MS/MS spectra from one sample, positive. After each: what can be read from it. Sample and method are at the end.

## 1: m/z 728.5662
247.2431[0.05]
259.2426[0.16] (C19H31+)
272.2593[0.16] (C16H34NO2+)
276.2682[1.00] (C19H34N+)
277.2703[0.18]
294.2796[0.11] (C19H36NO+)
368.3170[0.11] (C22H42NO3+)
530.4930[0.14] (C35H64NO2+)
531.4973[0.05]
548.5060[0.08] (C35H66NO3+)
ID: [M+H]+ of HexCer 35:2;O3, C41H77NO9. It comes off at 528 s.

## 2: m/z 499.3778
95.0871[0.14]
109.1014[0.36] (C8H13+)
123.1172[0.17] (C9H15+)
133.0643[0.19] (C9H9O+)
137.0957[0.24] (C9H13O+)
137.1331[0.16] (C10H17+)
149.1329[0.30] (C11H17+)
151.0754[0.25] (C9H11O2+)
163.1467[0.28]
165.0909[0.51] (C10H13O2+)
189.1635[0.16] (C14H21+)
201.1266[0.31] (C14H17O+)
203.1430[0.20] (C14H19O+)
205.1946[0.24] (C15H25+)
215.1428[0.39] (C15H19O+)
217.1586[0.31] (C15H21O+)
219.2091[0.14]
411.3618[0.15] (C29H47O+ (loss of C3H4O3))
421.3480[0.25] (C30H45O+ (loss of C2H6O3))
437.3404[1.00] (C30H45O2+ (loss of C2H6O2))
438.3439[0.39]
439.3546[0.33] (C30H47O2+ (loss of C2H4O2))
ID: Composition C32H51O4+; not identified further. It comes off at 483 s.

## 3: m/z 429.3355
107.0862[0.62] (C8H11+)
109.1011[0.33] (C8H13+)
121.1009[0.38] (C9H13+)
133.1001[0.35] (C10H13+)
135.1158[0.45] (C10H15+)
145.1007[0.43] (C11H13+)
147.1168[0.39] (C11H15+)
149.1312[0.33]
159.1172[0.31] (C12H15+)
161.1322[0.38] (C12H17+)
163.1482[0.39] (C12H19+)
173.0958[0.93] (C12H13O+)
175.1109[0.96] (C12H15O+)
187.1106[0.59] (C13H15O+)
187.1471[0.42] (C14H19+)
189.1262[0.35] (C13H17O+)
191.1062[1.00] (C12H15O2+)
215.1420[0.37] (C15H19O+)
269.1883[0.39]
393.3127[0.54]
411.3261[0.42] (C28H43O2+ (loss of H2O))
429.3349[0.57] (C28H45O3+ (precursor))
ID: C28H45O3+; most likely C28H44O3 as [M+H]+. No structure assigned. Likely class: Steroids and steroid derivatives. It comes off at 487 s.
Structure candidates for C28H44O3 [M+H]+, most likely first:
Ergosterol peroxide, CC(C)C(C)C=CC(C)C1CCC2C1(C)CCC1C23C=CC2(CC(O)CCC12C)OO3: 0.30
CC(C)CC=CC(C)C1CCC2C1(C)CCC1C23C=CC2(CC(C)(O)CCC12C)OO3: 0.09
CC(C)C(C)C=CC(C)C1CCC2(C)C1CCC1C3(C)CCC(O)CC34C=CC12OO4: 0.04
something else: 0.57

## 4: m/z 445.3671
119.0859[0.61] (C9H11+)
121.1021[0.68] (C9H13+)
131.0861[0.53] (C10H11+)
133.1003[0.64] (C10H13+)
135.1162[0.89] (C10H15+)
145.1013[0.80] (C11H13+)
147.1191[0.74]
149.1321[0.60] (C11H17+)
157.1019[0.70] (C12H13+)
159.1168[0.63] (C12H15+)
161.1318[0.52] (C12H17+)
163.1479[0.73] (C12H19+)
173.1335[0.62]
175.1111[0.66] (C12H15O+)
189.1627[0.52] (C14H21+)
191.1792[0.65] (C14H23+)
251.1823[0.59]
269.1894[0.60]
287.2005[0.70] (C19H27O2+)
409.3487[0.50]
411.3608[0.50]
427.3551[1.00] (C29H47O2+ (loss of H2O))
ID: Composition C29H49O3+; not identified further. It comes off at 500 s.

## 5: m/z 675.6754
97.1011[0.08] (C7H13+)
109.1001[0.07]
111.1166[0.08] (C8H15+)
114.0916[0.06] (C6H12NO+)
121.1012[0.07] (C9H13+)
128.1063[0.06] (C7H14NO+)
135.1168[0.09] (C10H15+)
139.1119[0.04] (C9H15O+)
142.1224[0.05] (C8H16NO+)
149.1324[0.10] (C11H17+)
153.1256[0.04]
156.1383[0.05] (C9H18NO+)
163.1481[0.06] (C12H19+)
170.1529[0.06] (C10H20NO+)
177.1650[0.04]
212.2012[0.08] (C13H26NO+)
303.3051[0.21] (C22H39+)
304.3091[0.05]
321.3137[0.34] (C22H41O+)
322.3163[0.08]
338.3409[1.00] (C22H44NO+)
339.3436[0.26]
ID: Composition C44H87N2O2+; not identified further. Likely class: Fatty Acyls. It comes off at 506 s.

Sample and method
Organism: Atta texana
Mass spectrometer: maXis
Study design: A laboratory Atta texana fungus garden fed maple leaves was deconstructed into maple leaves, four fungus garden layers (A to D, top to bottom) and three trash locations (top, middle, bottom). Extracts were profiled by LC-MS/MS to map how molecules change as plant material passes through the garden.
Sample metadata: setting: fungus garden layer B; extract: dichloromethane-methanol (2:1); method: C18 reversed phase LC, maXis Q-TOF, ESI positive; material: fungus garden
Dataset: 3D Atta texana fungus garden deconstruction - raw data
